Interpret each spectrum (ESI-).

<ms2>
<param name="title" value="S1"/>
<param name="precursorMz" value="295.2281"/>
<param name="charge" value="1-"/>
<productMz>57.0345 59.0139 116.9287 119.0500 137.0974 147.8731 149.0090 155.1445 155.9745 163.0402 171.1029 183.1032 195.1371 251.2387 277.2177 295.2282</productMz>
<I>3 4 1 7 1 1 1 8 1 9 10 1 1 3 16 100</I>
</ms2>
The ion is C18H31O3-. Likely class: Fatty Acyls. Energy setting: 27.5.
Fragment ions: 57.0345 C3H5O-; 59.0139 C2H3O2-; 119.0500 C8H7O-; 137.0974 C9H13O-; 155.1445 C10H19O-; 171.1029 C9H15O3-; 183.1032 C10H15O3-; 251.2387 C17H31O- (CO2 lost); 277.2177 C18H29O2- (H2O lost); 295.2282 C18H31O3- (precursor)

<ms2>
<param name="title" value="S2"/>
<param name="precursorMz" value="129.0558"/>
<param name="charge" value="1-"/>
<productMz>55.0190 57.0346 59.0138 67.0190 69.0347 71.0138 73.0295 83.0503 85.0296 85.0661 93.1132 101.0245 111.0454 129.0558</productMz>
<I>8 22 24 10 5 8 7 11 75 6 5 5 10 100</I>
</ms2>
The ion is C6H9O3-. Energy setting: 27.5.
Fragment ions: 55.0190 C3H3O- (C3H6O2 lost); 57.0346 C3H5O- (C3H4O2 lost); 59.0138 C2H3O2- (C4H6O lost); 67.0190 C4H3O- (C2H6O2 lost); 69.0347 C4H5O- (C2H4O2 lost); 71.0138 C3H3O2- (C3H6O lost); 73.0295 C3H5O2- (C3H4O lost); 83.0503 C5H7O- (CH2O2 lost); 85.0296 C4H5O2- (C2H4O lost); 85.0661 C5H9O- (CO2 lost); 101.0245 C4H5O3- (C2H4 lost); 111.0454 C6H7O2- (H2O lost); 129.0558 C6H9O3- (precursor)

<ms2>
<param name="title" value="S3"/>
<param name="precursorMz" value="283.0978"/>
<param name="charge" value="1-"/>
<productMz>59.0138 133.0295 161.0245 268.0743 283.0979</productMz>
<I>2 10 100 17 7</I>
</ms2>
C17H15O4-; most likely C17H16O4 as [M-H]-. No structure assigned. Energy setting: 27.5.
Fragment ions: 133.0295 C8H5O2-; 161.0245 C9H5O3-; 268.0743 C16H12O4-•; 283.0979 C17H15O4- (precursor)

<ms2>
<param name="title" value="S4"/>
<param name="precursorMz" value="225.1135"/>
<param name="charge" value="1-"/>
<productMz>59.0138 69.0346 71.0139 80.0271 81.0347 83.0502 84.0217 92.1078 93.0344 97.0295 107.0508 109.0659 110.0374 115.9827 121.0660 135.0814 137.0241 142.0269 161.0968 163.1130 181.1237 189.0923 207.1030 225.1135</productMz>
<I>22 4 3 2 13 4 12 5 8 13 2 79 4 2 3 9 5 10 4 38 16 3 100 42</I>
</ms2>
C12H17O4-; most likely C12H18O4 as [M-H]-. No structure assigned. Energy setting: 27.5.
Structure candidates for C12H18O4 [M-H]-, most likely first: 7-(2-hydroxy-5-oxocyclopenten-1-yl)heptanoic acid, O=C(O)CCCCCCC1=C(O)CCC1=O, p=16%; 6-(2-formyl-5-oxocyclopentyl)hexanoic acid, O=CC1CCC(=O)C1CCCCCC(=O)O, p=7%; 7-(4-hydroxy-5-oxocyclopenten-1-yl)heptanoic acid, O=C(O)CCCCCCC1=CCC(O)C1=O, p=3%; none of these, p=74%
Fragment ions: 59.0138 C2H3O2-; 81.0347 C5H5O-; 83.0502 C5H7O-; 93.0344 C6H5O-; 97.0295 C5H5O2-; 109.0659 C7H9O-; 135.0814 C9H11O- (C3H6O3 lost); 137.0241 C7H5O3- (C5H12O lost); 142.0269 C6H6O4-•; 161.0968 C11H13O- (CH2O2 + H2O lost); 163.1130 C11H15O- (CH2O3 lost); 181.1237 C11H17O2- (CO2 lost); 207.1030 C12H15O3- (H2O lost); 225.1135 C12H17O4- (precursor)

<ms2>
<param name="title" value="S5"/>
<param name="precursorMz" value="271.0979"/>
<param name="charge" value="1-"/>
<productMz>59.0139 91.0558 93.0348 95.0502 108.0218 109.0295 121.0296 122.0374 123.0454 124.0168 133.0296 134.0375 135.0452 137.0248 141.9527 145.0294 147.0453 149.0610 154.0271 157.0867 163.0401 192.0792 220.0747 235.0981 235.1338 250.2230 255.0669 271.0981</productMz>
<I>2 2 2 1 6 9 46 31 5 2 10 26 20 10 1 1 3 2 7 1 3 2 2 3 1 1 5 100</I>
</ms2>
The ion is C16H15O4-. Energy setting: 27.5.
Fragment ions: 59.0139 C2H3O2-; 91.0558 C7H7-; 108.0218 C6H4O2-•; 109.0295 C6H5O2-; 121.0296 C7H5O2-; 122.0374 C7H6O2-•; 123.0454 C7H7O2-; 133.0296 C8H5O2-; 134.0375 C8H6O2-•; 135.0452 C8H7O2-; 137.0248 C7H5O3-; 147.0453 C9H7O2-; 154.0271 C7H6O4-•; 163.0401 C9H7O3-; 255.0669 C15H11O4- (CH4 lost); 271.0981 C16H15O4- (precursor)

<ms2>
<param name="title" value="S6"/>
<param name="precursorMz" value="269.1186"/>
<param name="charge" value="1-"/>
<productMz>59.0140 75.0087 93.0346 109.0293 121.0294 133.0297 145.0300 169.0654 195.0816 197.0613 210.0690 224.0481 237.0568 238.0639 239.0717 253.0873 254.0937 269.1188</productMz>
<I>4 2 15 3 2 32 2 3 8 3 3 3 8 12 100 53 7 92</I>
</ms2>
C17H17O3-; most likely C17H18O3 as [M-H]-. No structure assigned. Energy setting: 27.5.
Fragment ions: 93.0346 C6H5O-; 133.0297 C8H5O2-; 195.0816 C14H11O- (C3H6O2 lost); 239.0717 C15H11O3- (C2H6 lost); 253.0873 C16H13O3- (CH4 lost); 269.1188 C17H17O3- (precursor)

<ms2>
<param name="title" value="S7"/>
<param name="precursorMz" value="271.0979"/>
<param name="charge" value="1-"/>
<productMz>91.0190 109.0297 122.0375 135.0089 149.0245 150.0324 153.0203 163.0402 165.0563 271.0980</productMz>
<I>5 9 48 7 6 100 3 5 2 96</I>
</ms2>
The ion is C16H15O4-. Likely class: Linear 1,3-diarylpropanoids. Energy setting: 27.5.
Fragment ions: 109.0297 C6H5O2-; 122.0375 C7H6O2-•; 149.0245 C8H5O3-; 150.0324 C8H6O3-•; 163.0402 C9H7O3-; 271.0980 C16H15O4- (precursor)

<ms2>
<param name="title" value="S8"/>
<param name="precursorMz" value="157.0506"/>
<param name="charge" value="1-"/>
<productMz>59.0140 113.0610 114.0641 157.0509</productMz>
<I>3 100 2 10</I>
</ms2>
C7H9O4-; most likely C7H10O4 as [M-H]-. No structure assigned. Energy setting: 27.5.
Structure candidates for C7H10O4 [M-H]-, most likely first: 2-ethylpent-2-enedioic acid, CCC(=CCC(=O)O)C(=O)O, p=8%; hept-2-enedioic acid, O=C(O)C=CCCCC(=O)O, p=6%; none of these, p=86%
Fragment ions: 113.0610 C6H9O2- (CO2 lost); 157.0509 C7H9O4- (precursor)

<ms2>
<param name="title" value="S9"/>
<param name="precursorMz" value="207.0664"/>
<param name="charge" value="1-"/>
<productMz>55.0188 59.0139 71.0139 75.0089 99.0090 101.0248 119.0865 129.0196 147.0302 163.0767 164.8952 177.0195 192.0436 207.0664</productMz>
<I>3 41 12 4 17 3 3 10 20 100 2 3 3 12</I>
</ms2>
C11H11O4-; most likely C11H12O4 as [M-H]-. No structure assigned. Energy setting: 27.5.
Structure candidates for C11H12O4 [M-H]-, most likely first: Benzylsuccinic acid, O=C(O)CC(Cc1ccccc1)C(=O)O, p=16%; none of these, p=84%
Fragment ions: 59.0139 C2H3O2-; 71.0139 C3H3O2-; 99.0090 C4H3O3-; 129.0196 C5H5O4- (C6H6 lost); 163.0767 C10H11O2- (CO2 lost); 207.0664 C11H11O4- (precursor)

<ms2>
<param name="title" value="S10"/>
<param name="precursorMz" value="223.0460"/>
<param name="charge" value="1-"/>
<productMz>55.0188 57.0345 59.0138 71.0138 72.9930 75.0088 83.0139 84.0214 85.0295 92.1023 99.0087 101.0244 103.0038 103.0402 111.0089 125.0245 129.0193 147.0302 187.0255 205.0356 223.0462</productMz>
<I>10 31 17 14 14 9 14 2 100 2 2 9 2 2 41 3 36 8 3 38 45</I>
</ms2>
Level 3: related to the [M-H]- ion of Glucoheptonic acid, O=C(O)C(O)C(O)C(O)C(O)C(O)CO, with -H2 (-2.0157 Da). That gives C7H12O8 ([M-H]-). The formula is firmer than the structure. Energy setting: 27.5.
Fragment ions: 55.0188 C3H3O-; 57.0345 C3H5O-; 59.0138 C2H3O2-; 71.0138 C3H3O2-; 72.9930 C2HO3-; 75.0088 C2H3O3-; 83.0139 C4H3O2-; 85.0295 C4H5O2-; 99.0087 C4H3O3-; 101.0244 C4H5O3-; 103.0038 C3H3O4-; 111.0089 C5H3O3-; 129.0193 C5H5O4- (C2H6O4 lost); 187.0255 C7H7O6- (2 H2O lost); 205.0356 C7H9O7- (H2O lost); 223.0462 C7H11O8- (precursor)

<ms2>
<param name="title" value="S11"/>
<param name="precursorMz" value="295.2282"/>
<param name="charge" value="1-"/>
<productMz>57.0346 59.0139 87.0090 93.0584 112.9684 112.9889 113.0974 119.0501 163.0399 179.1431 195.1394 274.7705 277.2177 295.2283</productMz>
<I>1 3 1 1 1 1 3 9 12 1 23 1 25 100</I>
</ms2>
The ion is C18H31O3-. Likely class: Fatty Acyls. Energy setting: 27.5.
Fragment ions: 57.0346 C3H5O-; 59.0139 C2H3O2-; 113.0974 C7H13O-; 119.0501 C8H7O-; 195.1394 C12H19O2-; 277.2177 C18H29O2- (H2O lost); 295.2283 C18H31O3- (precursor)

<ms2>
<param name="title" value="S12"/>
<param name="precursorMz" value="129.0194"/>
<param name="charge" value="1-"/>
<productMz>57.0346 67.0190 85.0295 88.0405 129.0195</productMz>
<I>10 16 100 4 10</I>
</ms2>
C5H5O4-; most likely C5H6O4 as [M-H]-. No structure assigned. Energy setting: 27.5.
Structure candidates for C5H6O4 [M-H]-, most likely first: Citraconic acid, CC(=CC(=O)O)C(=O)O, p=41%; 2-methyl-3,4-dioxobutanoic acid, CC(C(=O)O)C(=O)C=O, p=7%; O=C1CCC(C(=O)O)O1, p=4%; 2,5-dioxopentanoic acid, O=CCCC(=O)C(=O)O, p=4%; none of these, p=44%
Fragment ions: 57.0346 C3H5O- (C2O3 lost); 67.0190 C4H3O- (CH2O3 lost); 85.0295 C4H5O2- (CO2 lost); 129.0195 C5H5O4- (precursor)

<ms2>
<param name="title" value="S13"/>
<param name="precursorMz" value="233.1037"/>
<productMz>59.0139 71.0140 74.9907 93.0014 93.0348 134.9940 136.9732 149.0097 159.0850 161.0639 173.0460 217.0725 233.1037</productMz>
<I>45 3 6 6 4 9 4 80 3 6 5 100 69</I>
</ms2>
No confident match or formula. Energy setting: 27.5.

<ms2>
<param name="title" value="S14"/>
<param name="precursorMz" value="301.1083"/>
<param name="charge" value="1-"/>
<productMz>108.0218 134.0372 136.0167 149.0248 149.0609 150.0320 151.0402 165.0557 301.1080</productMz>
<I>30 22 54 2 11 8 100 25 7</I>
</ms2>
C17H17O5-; most likely C17H18O5 as [M-H]-. No structure assigned. Energy setting: 27.5.
Structure candidates for C17H18O5 [M-H]-, most likely first: COc1ccc2c(c1)OCC(c1ccc(O)cc1OC)C2O (in silico), p=8%; 4' hydroxy-6,3' dimethoxyisoflavan-4-ol, COc1ccc2c(c1)C(O)C(c1ccc(O)c(OC)c1)CO2, p=3%; none of these, p=89%
Fragment ions: 108.0218 C6H4O2-•; 134.0372 C8H6O2-•; 136.0167 C7H4O3-•; 149.0609 C9H9O2-; 151.0402 C8H7O3-; 165.0557 C9H9O3-; 301.1080 C17H17O5- (precursor)

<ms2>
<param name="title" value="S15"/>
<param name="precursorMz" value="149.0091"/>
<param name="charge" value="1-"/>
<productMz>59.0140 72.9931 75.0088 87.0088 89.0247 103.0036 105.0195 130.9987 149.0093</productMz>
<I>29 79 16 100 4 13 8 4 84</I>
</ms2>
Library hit: Tartaric acid; C4H6O6; [M-H]-; O=C(O)C(O)C(O)C(=O)O. Class: Organic oxygen compounds > Organooxygen compounds. Energy setting: 27.5.
Fragment ions: 59.0140 C2H3O2- acetate or sugar cross-ring ion; 72.9931 C2HO3- (C2H4O3 lost); 75.0088 C2H3O3- (C2H2O3 lost); 87.0088 C3H3O3- (CH2O3 lost); 103.0036 C3H3O4- (CH2O2 lost); 105.0195 C3H5O4- (CO2 lost); 130.9987 C4H3O5- (H2O lost); 149.0093 C4H5O6- (precursor)

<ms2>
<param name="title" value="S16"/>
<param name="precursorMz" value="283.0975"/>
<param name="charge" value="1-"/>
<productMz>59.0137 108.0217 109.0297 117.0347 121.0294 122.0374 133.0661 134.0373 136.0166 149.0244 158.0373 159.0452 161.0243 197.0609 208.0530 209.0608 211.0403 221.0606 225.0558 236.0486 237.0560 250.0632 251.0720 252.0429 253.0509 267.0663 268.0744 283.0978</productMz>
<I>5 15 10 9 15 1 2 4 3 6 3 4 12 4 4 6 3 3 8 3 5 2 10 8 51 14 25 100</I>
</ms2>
The ion is C17H15O4-. Likely class: Linear 1,3-diarylpropanoids. Energy setting: 27.5.
Fragment ions: 59.0137 C2H3O2-; 108.0217 C6H4O2-•; 109.0297 C6H5O2-; 117.0347 C8H5O-; 121.0294 C7H5O2-; 133.0661 C9H9O-; 149.0244 C8H5O3-; 159.0452 C10H7O2-; 161.0243 C9H5O3-; 197.0609 C13H9O2- (C4H6O2 lost); 209.0608 C14H9O2- (C3H6O2 lost); 211.0403 C13H7O3- (C4H8O lost); 221.0606 C15H9O2- (C2H6O2 lost); 225.0558 C14H9O3- (C3H6O lost); 237.0560 C15H9O3- (C2H6O lost); 251.0720 C16H11O3- (CH4O lost); 253.0509 C15H9O4- (C2H6 lost); 267.0663 C16H11O4- (CH4 lost); 268.0744 C16H12O4-•; 283.0978 C17H15O4- (precursor)

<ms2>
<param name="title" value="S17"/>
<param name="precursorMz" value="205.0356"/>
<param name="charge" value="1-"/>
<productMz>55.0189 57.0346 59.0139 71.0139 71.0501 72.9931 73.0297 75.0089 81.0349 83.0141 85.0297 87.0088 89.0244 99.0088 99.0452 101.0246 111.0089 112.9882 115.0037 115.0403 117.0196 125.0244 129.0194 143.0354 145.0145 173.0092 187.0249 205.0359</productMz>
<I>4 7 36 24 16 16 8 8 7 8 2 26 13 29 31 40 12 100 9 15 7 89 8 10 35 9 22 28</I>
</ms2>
The ion is C7H9O7-. Energy setting: 27.5.
Fragment ions: 57.0346 C3H5O-; 59.0139 C2H3O2-; 71.0139 C3H3O2-; 71.0501 C4H7O-; 72.9931 C2HO3-; 73.0297 C3H5O2-; 75.0089 C2H3O3-; 81.0349 C5H5O-; 83.0141 C4H3O2-; 87.0088 C3H3O3-; 89.0244 C3H5O3-; 99.0088 C4H3O3-; 99.0452 C5H7O2-; 101.0246 C4H5O3-; 111.0089 C5H3O3- (C2H6O4 lost); 112.9882 C4HO4- (C3H8O3 lost); 115.0037 C4H3O4- (C3H6O3 lost); 115.0403 C5H7O3- (C2H2O4 lost); 117.0196 C4H5O4- (C3H4O3 lost); 125.0244 C6H5O3- (CH4O4 lost); 129.0194 C5H5O4- (C2H4O3 lost); 143.0354 C6H7O4- (CH2O3 lost); 145.0145 C5H5O5- (C2H4O2 lost); 173.0092 C6H5O6- (CH4O lost); 187.0249 C7H7O6- (H2O lost); 205.0359 C7H9O7- (precursor)

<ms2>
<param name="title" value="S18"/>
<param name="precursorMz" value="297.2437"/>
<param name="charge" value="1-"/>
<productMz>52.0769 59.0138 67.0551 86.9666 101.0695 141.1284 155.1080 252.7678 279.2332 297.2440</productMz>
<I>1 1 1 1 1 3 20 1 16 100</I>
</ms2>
The ion is C18H33O3-. Likely class: Fatty Acyls. Energy setting: 27.5.
Fragment ions: 59.0138 C2H3O2-; 141.1284 C9H17O-; 155.1080 C9H15O2-; 279.2332 C18H31O2- (H2O lost); 297.2440 C18H33O3- (precursor)

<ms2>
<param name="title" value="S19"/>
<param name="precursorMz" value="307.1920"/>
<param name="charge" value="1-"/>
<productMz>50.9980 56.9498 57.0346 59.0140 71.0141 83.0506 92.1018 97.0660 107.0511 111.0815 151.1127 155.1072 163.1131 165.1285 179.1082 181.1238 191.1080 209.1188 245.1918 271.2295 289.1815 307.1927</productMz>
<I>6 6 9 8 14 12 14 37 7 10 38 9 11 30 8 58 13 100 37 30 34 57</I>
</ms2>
C18H27O4-; most likely C18H28O4 as [M-H]-. No structure assigned. Energy setting: 27.5.
Fragment ions: 57.0346 C3H5O-; 59.0140 C2H3O2-; 71.0141 C3H3O2-; 83.0506 C5H7O-; 97.0660 C6H9O-; 107.0511 C7H7O-; 111.0815 C7H11O-; 151.1127 C10H15O-; 155.1072 C9H15O2-; 163.1131 C11H15O-; 165.1285 C11H17O-; 179.1082 C11H15O2-; 181.1238 C11H17O2-; 191.1080 C12H15O2-; 209.1188 C12H17O3- (C6H10O lost); 245.1918 C17H25O- (CH2O3 lost); 289.1815 C18H25O3- (H2O lost); 307.1927 C18H27O4- (precursor)

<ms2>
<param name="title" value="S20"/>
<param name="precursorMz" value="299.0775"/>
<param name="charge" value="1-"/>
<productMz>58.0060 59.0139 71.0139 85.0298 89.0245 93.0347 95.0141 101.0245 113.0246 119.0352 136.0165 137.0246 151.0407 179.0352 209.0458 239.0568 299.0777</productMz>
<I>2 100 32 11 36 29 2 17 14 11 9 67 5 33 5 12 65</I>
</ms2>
The ion is C13H15O8-. Energy setting: 27.5.
Fragment ions: 59.0139 C2H3O2-; 71.0139 C3H3O2-; 85.0298 C4H5O2-; 89.0245 C3H5O3-; 93.0347 C6H5O-; 101.0245 C4H5O3-; 113.0246 C5H5O3-; 119.0352 C4H7O4-; 137.0246 C7H5O3-; 151.0407 C8H7O3-; 179.0352 C9H7O4-; 209.0458 C10H9O5- (C3H6O3 lost); 239.0568 C11H11O6- (C2H4O2 lost); 299.0777 C13H15O8- (precursor)

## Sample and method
Organism listed for the study: Cercis glabra
MS platform: Q Exactive
Study: Reference metabolome of Cercis glabra, several tissues, redundant spectra removed
